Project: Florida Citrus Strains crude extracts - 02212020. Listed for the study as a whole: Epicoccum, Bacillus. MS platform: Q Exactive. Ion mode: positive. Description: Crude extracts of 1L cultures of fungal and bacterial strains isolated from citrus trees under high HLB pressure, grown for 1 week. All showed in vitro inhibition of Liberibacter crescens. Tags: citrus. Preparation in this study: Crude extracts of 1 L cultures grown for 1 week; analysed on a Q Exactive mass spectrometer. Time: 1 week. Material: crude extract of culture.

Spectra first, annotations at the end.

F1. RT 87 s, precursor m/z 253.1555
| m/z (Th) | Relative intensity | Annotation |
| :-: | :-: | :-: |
| 79.0552 | 0.021 |  |
| 84.0819 | 0.016 |  |
| 86.0975 | 0.011 |  |
| 102.0922 | 0.823 | C5H12NO+ |
| 106.0659 | 0.373 | C7H8N+ |
| 110.0605 | 0.010 |  |
| 110.0720 | 0.012 |  |
| 124.0763 | 0.023 |  |
| 134.0607 | 1.000 | C8H8NO+ |
| 136.0763 | 0.081 | C8H10NO+ |
| 152.0713 | 0.150 | C8H10NO2+ |
| 160.0400 | 0.014 |  |
| 163.0850 | 0.052 |  |
| 166.0865 | 0.018 |  |
| 176.1076 | 0.032 |  |
| 177.1007 | 0.019 |  |
| 182.0802 | 0.047 |  |
| 193.0957 | 0.038 |  |
| 193.1345 | 0.022 |  |
| 208.0968 | 0.042 |  |
| 212.0901 | 0.023 |  |
| 221.0913 | 0.014 |  |
| 235.1444 | 0.068 |  |
| 253.1559 | 0.258 | C13H21N2O3+ (precursor) |
F2. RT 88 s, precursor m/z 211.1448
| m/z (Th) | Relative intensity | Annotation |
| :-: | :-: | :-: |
| 85.0405 | 0.065 | C3H5N2O+ |
| 86.0973 | 0.315 | C5H12N+ |
| 96.0816 | 0.017 | C6H10N+ |
| 98.0609 | 0.092 | C5H8NO+ |
| 113.0353 | 0.038 | C4H5N2O2+ |
| 113.1081 | 0.066 | C6H13N2+ |
| 114.0921 | 0.030 | C6H12NO+ |
| 121.0769 | 0.009 |  |
| 124.0761 | 0.007 |  |
| 125.0716 | 0.010 |  |
| 127.0872 | 0.011 |  |
| 133.0768 | 0.010 |  |
| 137.0710 | 0.007 |  |
| 138.1283 | 0.048 | C9H16N+ |
| 141.1028 | 0.244 | C7H13N2O+ |
| 147.0925 | 0.012 |  |
| 149.1079 | 0.015 | C9H13N2+ |
| 151.0871 | 0.015 | C8H11N2O+ |
| 151.1233 | 0.015 | C9H15N2+ |
| 153.1027 | 0.015 | C8H13N2O+ |
| 154.0743 | 0.012 |  |
| 155.1548 | 0.033 | C9H19N2+ |
| 165.1030 | 0.017 | C9H13N2O+ |
| 165.1394 | 0.029 | C10H17N2+ |
| 166.1234 | 0.008 |  |
| 167.1185 | 0.028 | C9H15N2O+ |
| 169.0978 | 0.084 | C8H13N2O2+ |
| 175.0873 | 0.015 |  |
| 179.1187 | 0.018 | C10H15N2O+ |
| 183.1148 | 0.011 |  |
| 183.1499 | 0.121 | C10H19N2O+ |
| 193.0619 | 0.009 |  |
| 193.0980 | 0.031 |  |
| 193.1343 | 0.086 | C11H17N2O+ |
| 194.1186 | 0.014 | C11H16NO2+ |
| 211.1448 | 1.000 | C11H19N2O2+ (precursor) |
F3. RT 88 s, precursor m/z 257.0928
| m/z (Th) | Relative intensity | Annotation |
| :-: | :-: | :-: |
| 96.0452 | 0.017 | C5H6NO+ |
| 107.0498 | 0.032 | C7H7O+ |
| 112.0765 | 0.020 |  |
| 114.0555 | 0.034 | C5H8NO2+ |
| 119.0500 | 0.044 | C8H7O+ |
| 123.0560 | 0.367 | C6H7N2O+ |
| 125.0716 | 0.046 | C6H9N2O+ |
| 139.0510 | 0.083 | C6H7N2O2+ |
| 140.0710 | 0.018 |  |
| 141.0661 | 0.022 | C6H9N2O2+ |
| 141.1027 | 0.017 |  |
| 145.0763 | 0.021 | C9H9N2+ |
| 151.0508 | 0.039 | C7H7N2O2+ |
| 165.1024 | 0.025 |  |
| 169.0976 | 0.019 |  |
| 178.0742 | 0.019 |  |
| 179.0816 | 0.034 |  |
| 180.0815 | 0.034 | C13H10N+ |
| 186.0918 | 0.020 | C12H12NO+ |
| 190.0511 | 0.016 | C10H8NO3+ |
| 193.0984 | 0.020 |  |
| 193.1346 | 0.100 |  |
| 196.0766 | 0.019 | C13H10NO+ |
| 197.0931 | 0.222 |  |
| 211.1085 | 0.022 |  |
| 212.1113 | 0.079 |  |
| 213.1026 | 0.028 | C13H13N2O+ |
| 216.1427 | 0.023 |  |
| 225.1234 | 0.017 |  |
| 229.0982 | 0.309 | C13H13N2O2+ |
| 239.0633 | 0.022 |  |
| 239.0849 | 0.051 |  |
| 239.1019 | 0.048 |  |
| 239.1391 | 0.028 |  |
| 240.0764 | 0.034 |  |
| 257.0928 | 1.000 | C14H13N2O3+ (precursor) |
F4. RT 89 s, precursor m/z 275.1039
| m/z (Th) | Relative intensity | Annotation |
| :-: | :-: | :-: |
| 89.1082 | 0.232 |  |
| 96.0454 | 0.029 |  |
| 99.0925 | 0.082 |  |
| 100.0766 | 0.028 |  |
| 105.0707 | 0.398 | C8H9+ |
| 107.0499 | 0.327 | C7H7O+ |
| 112.0764 | 0.032 |  |
| 113.0717 | 0.290 | C5H9N2O+ |
| 114.0558 | 0.127 | C5H8NO2+ |
| 119.0498 | 0.036 |  |
| 121.0291 | 0.048 | C7H5O2+ |
| 122.0971 | 0.339 | C8H12N+ |
| 123.0560 | 0.259 | C6H7N2O+ |
| 124.0400 | 0.140 | C6H6NO2+ |
| 125.0715 | 0.036 |  |
| 139.0506 | 0.041 | C6H7N2O2+ |
| 141.0665 | 0.109 | C6H9N2O2+ |
| 151.0509 | 0.027 |  |
| 151.0869 | 0.077 | C8H11N2O+ |
| 153.0662 | 0.081 | C7H9N2O2+ |
| 154.0869 | 0.234 | C8H12NO2+ |
| 162.0556 | 0.054 | C9H8NO2+ |
| 179.0821 | 0.335 | C9H11N2O2+ |
| 181.0984 | 0.033 |  |
| 187.1451 | 0.039 |  |
| 202.0864 | 0.063 | C12H12NO2+ |
| 213.0698 | 0.038 |  |
| 229.0979 | 0.194 | C13H13N2O2+ |
| 230.0820 | 0.216 | C13H12NO3+ |
| 239.0824 | 0.056 | C14H11N2O2+ |
| 243.0720 | 0.234 |  |
| 247.1088 | 0.054 | C13H15N2O3+ |
| 257.0929 | 1.000 | C14H13N2O3+ |
| 257.1375 | 0.038 |  |
| 258.0764 | 0.161 |  |
| 275.1039 | 0.246 | C14H15N2O4+ (precursor) |
F5. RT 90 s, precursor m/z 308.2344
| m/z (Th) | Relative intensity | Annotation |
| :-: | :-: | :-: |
| 86.0973 | 0.222 | C5H12N+ |
| 105.0707 | 0.161 | C8H9+ |
| 122.0971 | 0.112 | C8H12N+ |
| 128.1076 | 0.315 | C7H14NO+ |
| 145.1341 | 0.400 | C7H17N2O+ |
| 169.1342 | 0.038 |  |
| 187.1449 | 1.000 | C9H19N2O2+ |

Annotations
F1 (253.1555): Tentative composition C13H21N2O3+. This ion alone may not settle the call.
F2 (211.1448): Likely formula C11H18N2O2 ([M+H]+, ion C11H19N2O2+).
Possible structures for C11H18N2O2 [M+H]+ (probability): Cyclo(proline-leucine), CC(C)CC1NC(=O)C2CCCN2C1=O 0.30; C=CCC1NC(=O)C(CC(C)C)NC1=O (in silico) 0.03; something else 0.67
F3 (257.0928): Ion formula C14H13N2O3+; adduct and structure open.
F4 (275.1039): Ion formula C14H15N2O4+; adduct and structure open.
F5 (308.2344): Formula only (level 4): C17H29N3O2, [M+H]+.
